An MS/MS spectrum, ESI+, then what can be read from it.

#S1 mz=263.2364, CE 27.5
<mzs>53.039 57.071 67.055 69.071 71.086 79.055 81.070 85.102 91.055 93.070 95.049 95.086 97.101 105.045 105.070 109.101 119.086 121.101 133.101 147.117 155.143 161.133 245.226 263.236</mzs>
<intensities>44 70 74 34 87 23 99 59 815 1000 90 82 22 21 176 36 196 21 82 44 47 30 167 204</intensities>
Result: Ion formula C18H31O+; adduct and structure open.
Assigned peaks: m/z 53.039 C4H5+; m/z 57.071 C4H9+; m/z 67.055 C5H7+; m/z 71.086 C5H11+; m/z 81.070 C6H9+; m/z 85.102 C6H13+; m/z 91.055 C7H7+; m/z 93.070 C7H9+; m/z 95.049 C6H7O+; m/z 95.086 C7H11+; m/z 105.070 C8H9+; m/z 119.086 C9H11+; m/z 133.101 C10H13+; m/z 147.117 C11H15+; m/z 155.143 C10H19O+; m/z 245.226 C18H29+; m/z 263.236 C18H31O+ (precursor)

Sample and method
Source given for the study: Houttuynia cordata
Instrument: Q Exactive
Dataset: Reference metabolome of Houttuynia cordata, several tissues, redundant spectra removed
